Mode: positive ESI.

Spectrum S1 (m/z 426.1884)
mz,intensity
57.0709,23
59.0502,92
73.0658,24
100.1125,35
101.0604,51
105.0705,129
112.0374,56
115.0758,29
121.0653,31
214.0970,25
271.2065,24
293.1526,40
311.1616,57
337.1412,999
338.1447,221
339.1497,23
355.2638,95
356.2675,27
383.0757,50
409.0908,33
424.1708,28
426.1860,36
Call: Likely formula C22H29NO6 ([M+Na]+, ion C22H29NNaO6+). Estimated probability 0.96. Elutes at 11.6 min.
Peak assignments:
- 59.0502 = C3H7O+
- 101.0604 = C5H9O2+
- 105.0705 = C8H9+
- 112.0374 = C3H7NNaO2+
- 293.1526 = C18H22NaO2+ (C4H7NO4 lost)
- 311.1616 = C18H24NaO3+ (C4H5NO3 lost)
- 337.1412 = C19H22NaO4+ (C3H7NO2 lost)
- 426.1860 = C22H29NNaO6+ precursor

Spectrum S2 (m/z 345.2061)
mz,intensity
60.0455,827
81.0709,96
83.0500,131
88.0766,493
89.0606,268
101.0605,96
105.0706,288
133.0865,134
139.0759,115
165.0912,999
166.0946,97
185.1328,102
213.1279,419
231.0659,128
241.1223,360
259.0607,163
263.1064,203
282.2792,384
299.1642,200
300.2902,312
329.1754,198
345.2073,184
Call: Likely formula C21H28O4 ([M+H]+, ion C21H29O4+). Estimated probability 0.92. Elutes at 11.6 min.
Peak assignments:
- 81.0709 = C6H9+
- 83.0500 = C5H7O+
- 101.0605 = C5H9O2+
- 105.0706 = C8H9+
- 139.0759 = C8H11O2+
- 165.0912 = C10H13O2+ (C11H16O2 lost)
- 185.1328 = C14H17+ (C7H12O4 lost)
- 213.1279 = C15H17O+ (C6H12O3 lost)
- 231.0659 = C13H11O4+ (C8H18 lost)
- 241.1223 = C16H17O2+ (C5H12O2 lost)
- 299.1642 = C19H23O3+ (C2H6O lost)
- 329.1754 = C20H25O4+ (CH4 lost)
- 345.2073 = C21H29O4+ precursor

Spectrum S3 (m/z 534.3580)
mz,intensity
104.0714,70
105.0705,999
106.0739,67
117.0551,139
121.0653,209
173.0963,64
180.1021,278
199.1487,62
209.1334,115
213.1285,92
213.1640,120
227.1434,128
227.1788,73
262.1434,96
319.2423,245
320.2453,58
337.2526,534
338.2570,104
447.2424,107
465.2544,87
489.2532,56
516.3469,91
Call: Best ion formula, uncertain: C34H48NO4+. Estimated probability 0.71. Elutes at 11.6 min.
Peak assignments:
- 104.0714 = C4H10NO2+
- 105.0705 = C8H9+
- 117.0551 = C5H9O3+
- 121.0653 = C8H9O+
- 173.0963 = C12H13O+
- 180.1021 = C10H14NO2+
- 199.1487 = C15H19+
- 209.1334 = C16H17+
- 213.1285 = C15H17O+
- 213.1640 = C16H21+
- 227.1434 = C16H19O+
- 262.1434 = C15H20NO3+
- 319.2423 = C24H31+
- 337.2526 = C24H33O+ (C10H15NO3 lost)
- 516.3469 = C34H46NO3+ (H2O lost)

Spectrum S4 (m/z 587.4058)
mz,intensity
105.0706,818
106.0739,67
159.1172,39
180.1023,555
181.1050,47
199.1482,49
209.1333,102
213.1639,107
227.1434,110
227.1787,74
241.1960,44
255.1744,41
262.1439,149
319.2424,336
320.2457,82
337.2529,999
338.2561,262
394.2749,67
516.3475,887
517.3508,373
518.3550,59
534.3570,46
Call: Likely formula C34H51NO6 ([M+NH4]+, ion C34H55N2O6+). Likely class: Steroids and steroid derivatives. Estimated probability 0.98. Elutes at 11.6 min.
Peak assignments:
- 105.0706 = C8H9+
- 180.1023 = C10H14NO2+
- 199.1482 = C15H19+
- 209.1333 = C16H17+
- 213.1639 = C16H21+
- 227.1434 = C16H19O+
- 241.1960 = C18H25+
- 255.1744 = C18H23O+
- 262.1439 = C15H20NO3+
- 319.2424 = C24H31+
- 337.2529 = C24H33O+
- 394.2749 = C26H36NO2+ (C8H19NO4 lost)
- 516.3475 = C34H46NO3+ (H9NO3 lost)
- 534.3570 = C34H48NO4+ (2 H2O + NH3 lost)
Structure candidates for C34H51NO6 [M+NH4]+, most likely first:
- COC(=O)C(Cc1ccccc1)NC(=O)CCC(C)C1CCC2C3C(O)CC4CC(O)CCC4(C)C3CC(O)C12C, p=6%
- CC(CCC(=O)NCC(=O)OCCc1ccccc1)C1CCC2C3C(O)CC4CC(O)CCC4(C)C3CC(O)C12C (in silico), p=5%
- something else, p=89%

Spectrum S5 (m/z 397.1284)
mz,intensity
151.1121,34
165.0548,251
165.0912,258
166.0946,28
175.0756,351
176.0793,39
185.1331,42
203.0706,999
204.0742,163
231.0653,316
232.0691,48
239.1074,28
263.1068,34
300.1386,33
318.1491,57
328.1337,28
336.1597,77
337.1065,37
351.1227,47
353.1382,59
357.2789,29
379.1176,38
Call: Ion formula C22H21O7+; adduct and structure open. Estimated probability 0.99. Elutes at 11.6 min.
Peak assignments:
- 165.0548 = C9H9O3+
- 165.0912 = C10H13O2+
- 175.0756 = C11H11O2+
- 185.1331 = C14H17+
- 203.0706 = C12H11O3+ (C10H10O4 lost)
- 231.0653 = C13H11O4+ (C9H10O3 lost)
- 351.1227 = C21H19O5+ (CH2O2 lost)
- 353.1382 = C21H21O5+ (CO2 lost)

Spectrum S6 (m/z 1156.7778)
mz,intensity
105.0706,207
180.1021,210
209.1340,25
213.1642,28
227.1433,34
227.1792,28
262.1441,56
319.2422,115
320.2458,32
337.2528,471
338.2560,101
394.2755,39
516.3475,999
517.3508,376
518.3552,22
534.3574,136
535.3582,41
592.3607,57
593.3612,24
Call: Likely formula C34H51NO6 ([2M+NH4]+, ion C68H106N3O12+). This ion alone may not settle the call. Estimated probability 0.91. Elutes at 11.6 min.
Peak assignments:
- 105.0706 = C8H9+
- 180.1021 = C10H14NO2+
- 262.1441 = C15H20NO3+
- 319.2422 = C24H31+
- 337.2528 = C24H33O+

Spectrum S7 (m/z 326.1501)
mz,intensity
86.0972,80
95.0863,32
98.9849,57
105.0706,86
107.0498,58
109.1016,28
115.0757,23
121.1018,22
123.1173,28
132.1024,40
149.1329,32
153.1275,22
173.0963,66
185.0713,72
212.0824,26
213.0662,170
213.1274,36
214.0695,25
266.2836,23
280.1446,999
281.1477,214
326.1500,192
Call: Likely formula C18H19N3O3 ([M+H]+, ion C18H20N3O3+). Estimated probability 0.98. Elutes at 11.6 min.
Peak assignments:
- 86.0972 = C5H12N+
- 105.0706 = C8H9+
- 107.0498 = C7H7O+
- 173.0963 = C12H13O+ (C6H7N3O2 lost)
- 185.0713 = C11H9N2O+ (C7H11NO2 lost)
- 213.0662 = C12H9N2O2+ (C6H11NO lost)
- 280.1446 = C17H18N3O+ (CH2O2 lost)
- 326.1500 = C18H20N3O3+ precursor
Structure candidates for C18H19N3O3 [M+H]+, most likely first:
- CCC(C)C(NC(=O)c1cc2c(cn1)[nH]c1ccccc12)C(=O)O, p=14%
- something else, p=86%

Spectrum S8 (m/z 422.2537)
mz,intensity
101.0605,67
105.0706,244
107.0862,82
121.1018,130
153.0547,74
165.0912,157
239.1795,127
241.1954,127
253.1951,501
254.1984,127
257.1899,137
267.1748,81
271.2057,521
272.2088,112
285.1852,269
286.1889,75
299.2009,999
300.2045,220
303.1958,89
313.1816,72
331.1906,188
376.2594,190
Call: Likely formula C23H32O6 ([M+NH4]+, ion C23H36NO6+). Estimated probability 0.94. Elutes at 11.7 min.
Peak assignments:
- 101.0605 = C5H9O2+
- 105.0706 = C8H9+
- 107.0862 = C8H11+
- 121.1018 = C9H13+
- 153.0547 = C8H9O3+
- 165.0912 = C10H13O2+
- 239.1795 = C18H23+ (C5H13NO6 lost)
- 241.1954 = C18H25+ (C5H11NO6 lost)
- 253.1951 = C19H25+ (C4H11NO6 lost)
- 257.1899 = C18H25O+ (C5H11NO5 lost)
- 271.2057 = C19H27O+ (C4H9NO5 lost)
- 285.1852 = C19H25O2+ (C4H11NO4 lost)
- 299.2009 = C20H27O2+ (C3H9NO4 lost)
- 303.1958 = C19H27O3+ (C4H9NO3 lost)
- 313.1816 = C20H25O3+ (C3H11NO3 lost)
- 331.1906 = C20H27O4+ (C3H9NO2 lost)

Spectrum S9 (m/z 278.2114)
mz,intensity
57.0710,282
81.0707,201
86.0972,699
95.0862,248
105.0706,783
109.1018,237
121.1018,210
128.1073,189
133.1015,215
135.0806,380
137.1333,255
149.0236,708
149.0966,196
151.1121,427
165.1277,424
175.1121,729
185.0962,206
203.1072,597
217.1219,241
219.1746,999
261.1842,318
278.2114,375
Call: Ion formula C17H28NO2+; adduct and structure open. Estimated probability 0.99. Elutes at 11.7 min.
Peak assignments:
- 57.0710 = C4H9+
- 81.0707 = C6H9+ (C11H19NO2 lost)
- 95.0862 = C7H11+ (C10H17NO2 lost)
- 105.0706 = C8H9+ (C9H19NO2 lost)
- 109.1018 = C8H13+ (C9H15NO2 lost)
- 121.1018 = C9H13+ (C8H15NO2 lost)
- 133.1015 = C10H13+ (C7H15NO2 lost)
- 135.0806 = C9H11O+ (C8H17NO lost)
- 137.1333 = C10H17+ (C7H11NO2 lost)
- 149.0966 = C10H13O+ (C7H15NO lost)
- 151.1121 = C10H15O+ (C7H13NO lost)
- 165.1277 = C11H17O+ (C6H11NO lost)
- 175.1121 = C12H15O+ (C5H13NO lost)
- 219.1746 = C15H23O+ (C2H5NO lost)
- 278.2114 = C17H28NO2+ precursor

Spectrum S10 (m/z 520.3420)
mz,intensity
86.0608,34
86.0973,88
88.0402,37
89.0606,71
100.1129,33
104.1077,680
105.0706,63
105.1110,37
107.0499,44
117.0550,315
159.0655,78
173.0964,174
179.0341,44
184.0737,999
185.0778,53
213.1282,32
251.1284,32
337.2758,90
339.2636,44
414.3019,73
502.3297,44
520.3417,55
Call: lysophosphatidylcholine; LPC 18:2; C26H50NO7P; [M+H]+. The chain is known only by its carbons and double bonds. Elutes at 11.7 min.
Peak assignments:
- 86.0973 = C5H12N+
- 104.1077 = C5H14NO+
- 105.0706 = C8H9+
- 107.0499 = C7H7O+
- 117.0550 = C5H9O3+
- 159.0655 = C7H11O4+
- 173.0964 = C12H13O+
- 179.0341 = C9H7O4+
- 184.0737 = C5H15NO4P+
- 337.2758 = C21H37O3+ (C5H14NO4P lost)
- 414.3019 = C26H40NO3+ (H11O4P lost)
- 502.3297 = C26H49NO6P+ (H2O lost)
- 520.3417 = C26H51NO7P+ precursor

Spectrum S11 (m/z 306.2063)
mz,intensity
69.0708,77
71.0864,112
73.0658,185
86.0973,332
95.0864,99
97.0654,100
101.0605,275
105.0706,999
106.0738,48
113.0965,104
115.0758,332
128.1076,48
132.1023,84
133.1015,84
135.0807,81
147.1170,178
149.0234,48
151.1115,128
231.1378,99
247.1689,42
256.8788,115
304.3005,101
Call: Ion formula C18H28NO3+; adduct and structure open. Estimated probability 1.00. Elutes at 11.7 min.
Peak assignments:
- 69.0708 = C5H9+
- 71.0864 = C5H11+
- 73.0658 = C4H9O+
- 86.0973 = C5H12N+
- 95.0864 = C7H11+
- 97.0654 = C6H9O+
- 101.0605 = C5H9O2+
- 105.0706 = C8H9+
- 113.0965 = C7H13O+ (C11H15NO2 lost)
- 115.0758 = C6H11O2+ (C12H17NO lost)
- 128.1076 = C7H14NO+ (C11H14O2 lost)
- 132.1023 = C6H14NO2+ (C12H14O lost)
- 133.1015 = C10H13+ (C8H15NO3 lost)
- 135.0807 = C9H11O+ (C9H17NO2 lost)
- 147.1170 = C11H15+ (C7H13NO3 lost)
- 149.0234 = C8H5O3+ (C10H23N lost)
- 151.1115 = C10H15O+ (C8H13NO2 lost)
- 231.1378 = C15H19O2+ (C3H9NO lost)
- 247.1689 = C16H23O2+ (C2H5NO lost)

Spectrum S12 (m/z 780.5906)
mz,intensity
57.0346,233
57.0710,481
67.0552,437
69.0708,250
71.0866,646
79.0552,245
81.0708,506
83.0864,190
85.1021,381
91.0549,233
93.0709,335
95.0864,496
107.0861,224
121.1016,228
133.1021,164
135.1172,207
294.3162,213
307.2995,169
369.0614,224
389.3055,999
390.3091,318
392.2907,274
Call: Ion formula C45H83NO7P+; adduct and structure open. Estimated probability 0.96. Elutes at 11.7 min.
Peak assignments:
- 57.0346 = C3H5O+
- 57.0710 = C4H9+
- 67.0552 = C5H7+
- 69.0708 = C5H9+
- 71.0866 = C5H11+
- 79.0552 = C6H7+
- 81.0708 = C6H9+
- 83.0864 = C6H11+
- 85.1021 = C6H13+
- 91.0549 = C7H7+
- 93.0709 = C7H9+
- 95.0864 = C7H11+
- 107.0861 = C8H11+
- 121.1016 = C9H13+
- 133.1021 = C10H13+
- 135.1172 = C10H15+
- 294.3162 = C20H40N+
- 307.2995 = C21H39O+
- 389.3055 = C25H41O3+

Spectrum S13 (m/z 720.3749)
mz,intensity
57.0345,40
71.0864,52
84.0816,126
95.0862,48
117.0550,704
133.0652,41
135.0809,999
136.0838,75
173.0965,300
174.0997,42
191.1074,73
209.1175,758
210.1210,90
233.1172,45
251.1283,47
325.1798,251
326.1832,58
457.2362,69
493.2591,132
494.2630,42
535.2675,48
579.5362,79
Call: Likely formula C41H50O10 ([M+NH4]+, ion C41H54NO10+). Estimated probability 0.94. Elutes at 11.8 min.
Peak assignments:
- 71.0864 = C5H11+
- 95.0862 = C7H11+
- 117.0550 = C5H9O3+
- 133.0652 = C9H9O+
- 135.0809 = C9H11O+
- 173.0965 = C12H13O+
- 191.1074 = C12H15O2+
- 209.1175 = C12H17O3+
- 233.1172 = C14H17O3+
- 251.1283 = C14H19O4+
- 325.1798 = C21H25O3+
- 493.2591 = C30H37O6+
Structure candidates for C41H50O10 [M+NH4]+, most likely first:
- CC(=O)OCC(O)COc1ccc(C(C)(C)c2ccc(OCC(O)COc3ccc(C(C)(C)c4ccc(OCC(O)CO)cc4)cc3)cc2)cc1 (in silico), p=13%
- something else, p=87%

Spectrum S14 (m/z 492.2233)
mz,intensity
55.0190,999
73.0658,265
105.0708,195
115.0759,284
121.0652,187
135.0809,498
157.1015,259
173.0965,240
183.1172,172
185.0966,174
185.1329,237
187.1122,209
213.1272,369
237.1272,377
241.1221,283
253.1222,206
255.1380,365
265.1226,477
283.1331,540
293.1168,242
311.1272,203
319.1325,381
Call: Ion formula C25H34NO9+; adduct and structure open. This ion alone may not settle the call. Estimated probability 0.91. Elutes at 11.8 min.
Peak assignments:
- 55.0190 = C3H3O+
- 73.0658 = C4H9O+
- 105.0708 = C8H9+
- 115.0759 = C6H11O2+
- 121.0652 = C8H9O+
- 135.0809 = C9H11O+
- 157.1015 = C12H13+
- 173.0965 = C12H13O+
- 183.1172 = C14H15+
- 185.0966 = C13H13O+
- 185.1329 = C14H17+
- 187.1122 = C13H15O+
- 213.1272 = C15H17O+
- 237.1272 = C17H17O+
- 241.1221 = C16H17O2+
- 253.1222 = C17H17O2+
- 255.1380 = C17H19O2+
- 265.1226 = C18H17O2+
- 283.1331 = C18H19O3+

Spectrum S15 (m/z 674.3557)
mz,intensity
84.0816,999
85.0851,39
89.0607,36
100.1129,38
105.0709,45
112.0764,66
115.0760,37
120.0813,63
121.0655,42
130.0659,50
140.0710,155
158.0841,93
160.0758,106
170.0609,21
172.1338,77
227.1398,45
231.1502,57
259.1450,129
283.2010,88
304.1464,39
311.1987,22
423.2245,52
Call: Likely formula C37H47N5O7 ([M+H]+, ion C37H48N5O7+). Likely class: Carboxylic acids and derivatives. Estimated probability 0.93. Elutes at 11.8 min.
Peak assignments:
- 84.0816 = C5H10N+
- 105.0709 = C8H9+
- 112.0764 = C6H10NO+
- 120.0813 = C8H10N+
- 121.0655 = C8H9O+
- 130.0659 = C9H8N+
- 140.0710 = C7H10NO2+
- 160.0758 = C10H10NO+
- 172.1338 = C9H18NO2+
- 227.1398 = C11H19N2O3+
- 231.1502 = C14H19N2O+
- 259.1450 = C15H19N2O2+
- 423.2245 = C20H31N4O6+
Structure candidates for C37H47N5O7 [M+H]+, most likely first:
- COn1cc(CC2NC(=O)C(CCCCCC(=O)C(C)O)NC(=O)C3CCCCN3C(=O)C(Cc3ccccc3)NC2=O)c2ccccc21 (in silico), p=21%
- something else, p=79%

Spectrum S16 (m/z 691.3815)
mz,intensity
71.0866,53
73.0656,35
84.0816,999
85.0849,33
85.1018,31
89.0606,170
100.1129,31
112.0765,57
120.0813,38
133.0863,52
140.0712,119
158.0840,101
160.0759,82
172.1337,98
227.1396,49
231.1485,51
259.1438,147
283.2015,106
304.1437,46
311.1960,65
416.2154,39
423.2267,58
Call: Ion formula C37H51N6O7+; adduct and structure open. This ion alone may not settle the call. Estimated probability 0.90. Elutes at 11.8 min.
Peak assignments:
- 71.0866 = C5H11+
- 84.0816 = C5H10N+
- 112.0765 = C6H10NO+
- 140.0712 = C7H10NO2+
- 158.0840 = C10H10N2+•
- 160.0759 = C10H10NO+
- 172.1337 = C9H18NO2+
- 227.1396 = C11H19N2O3+
- 283.2015 = C15H27N2O3+

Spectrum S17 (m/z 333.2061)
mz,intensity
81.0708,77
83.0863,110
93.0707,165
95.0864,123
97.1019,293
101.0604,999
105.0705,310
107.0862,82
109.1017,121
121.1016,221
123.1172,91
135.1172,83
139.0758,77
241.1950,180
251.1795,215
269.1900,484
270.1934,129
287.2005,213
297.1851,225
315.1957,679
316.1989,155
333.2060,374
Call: Ion formula C20H29O4+; adduct and structure open. Estimated probability 1.00. Elutes at 11.8 min.
Peak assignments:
- 81.0708 = C6H9+
- 83.0863 = C6H11+
- 93.0707 = C7H9+
- 95.0864 = C7H11+
- 97.1019 = C7H13+
- 101.0604 = C5H9O2+
- 105.0705 = C8H9+
- 107.0862 = C8H11+
- 109.1017 = C8H13+
- 121.1016 = C9H13+
- 123.1172 = C9H15+
- 135.1172 = C10H15+ (C10H14O4 lost)
- 139.0758 = C8H11O2+ (C12H18O2 lost)
- 241.1950 = C18H25+ (C2H4O4 lost)
- 251.1795 = C19H23+ (CH6O4 lost)
- 269.1900 = C19H25O+ (CH2O2 + H2O lost)
- 287.2005 = C19H27O2+ (CH2O2 lost)
- 297.1851 = C20H25O2+ (2 H2O lost)
- 315.1957 = C20H27O3+ (H2O lost)
- 333.2060 = C20H29O4+ precursor

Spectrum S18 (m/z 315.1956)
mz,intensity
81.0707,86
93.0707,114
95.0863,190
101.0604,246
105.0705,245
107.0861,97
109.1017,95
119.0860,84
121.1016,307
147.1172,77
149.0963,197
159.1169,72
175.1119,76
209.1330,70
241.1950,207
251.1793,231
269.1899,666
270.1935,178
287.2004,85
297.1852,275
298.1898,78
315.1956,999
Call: Ion formula C20H27O3+; adduct and structure open. Estimated probability 1.00. May be an in-source fragment of S17. Elutes at 11.8 min.
Peak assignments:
- 81.0707 = C6H9+
- 93.0707 = C7H9+
- 95.0863 = C7H11+
- 101.0604 = C5H9O2+
- 105.0705 = C8H9+
- 107.0861 = C8H11+
- 109.1017 = C8H13+
- 119.0860 = C9H11+ (C11H16O3 lost)
- 121.1016 = C9H13+ (C11H14O3 lost)
- 147.1172 = C11H15+ (C9H12O3 lost)
- 149.0963 = C10H13O+ (C10H14O2 lost)
- 159.1169 = C12H15+ (C8H12O3 lost)
- 175.1119 = C12H15O+ (C8H12O2 lost)
- 209.1330 = C16H17+ (C4H10O3 lost)
- 241.1950 = C18H25+ (C2H2O3 lost)
- 251.1793 = C19H23+ (CH2O2 + H2O lost)
- 269.1899 = C19H25O+ (CH2O2 lost)
- 287.2004 = C19H27O2+ (CO lost)
- 297.1852 = C20H25O2+ (H2O lost)
- 315.1956 = C20H27O3+ precursor

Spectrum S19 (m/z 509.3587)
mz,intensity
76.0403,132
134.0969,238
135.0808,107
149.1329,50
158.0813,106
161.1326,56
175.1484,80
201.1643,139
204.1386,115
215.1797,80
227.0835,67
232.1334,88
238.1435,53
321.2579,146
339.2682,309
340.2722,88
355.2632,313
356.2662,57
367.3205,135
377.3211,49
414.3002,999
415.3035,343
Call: Likely formula C28H45NO6 ([M+NH4]+, ion C28H49N2O6+). Estimated probability 0.96. Elutes at 11.9 min.
Peak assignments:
- 76.0403 = C2H6NO2+
- 134.0969 = C9H12N+
- 135.0808 = C9H11O+
- 149.1329 = C11H17+
- 158.0813 = C7H12NO3+
- 161.1326 = C12H17+
- 175.1484 = C13H19+
- 201.1643 = C15H21+
- 204.1386 = C13H18NO+
- 215.1797 = C16H23+
- 232.1334 = C14H18NO2+
- 238.1435 = C13H20NO3+
- 367.3205 = C23H43O3+ (C5H6N2O3 lost)
- 414.3002 = C26H40NO3+ (C2H9NO3 lost)
Structure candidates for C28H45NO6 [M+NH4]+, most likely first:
- CC(=O)OC1CCC2(C)C(C1)CC(O)C1C2CCC2(C)C(C(C)CCC(=O)NCC(=O)O)CCC12 (in silico), p=10%
- CC(=O)OC1CC2CC(O)CCC2(C)C2CCC3(C)C(C(C)CCC(=O)NCC(=O)O)CCC3C12 (in silico), p=3%
- something else, p=87%

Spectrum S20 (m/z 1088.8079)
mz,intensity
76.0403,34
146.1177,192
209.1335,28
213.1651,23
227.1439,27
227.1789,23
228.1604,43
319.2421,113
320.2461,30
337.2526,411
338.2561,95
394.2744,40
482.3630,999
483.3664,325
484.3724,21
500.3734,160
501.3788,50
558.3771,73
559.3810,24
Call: Likely formula C31H53NO6 ([2M+NH4]+, ion C62H110N3O12+). Likely class: Steroids and steroid derivatives. This ion alone may not settle the call. Estimated probability 0.93. Elutes at 11.9 min.
Peak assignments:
- 146.1177 = C7H16NO2+
- 228.1604 = C12H22NO3+
- 319.2421 = C24H31+
- 337.2526 = C24H33O+
- 482.3630 = C31H48NO3+

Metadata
Source: Fusarium fujikuroi
Instrument: Q Exactive
Medium: low-nitrogen ICI medium (6 mM NH4NO3)
Treatment: unconditioned medium control
Material: culture extract
Study: Fusarium
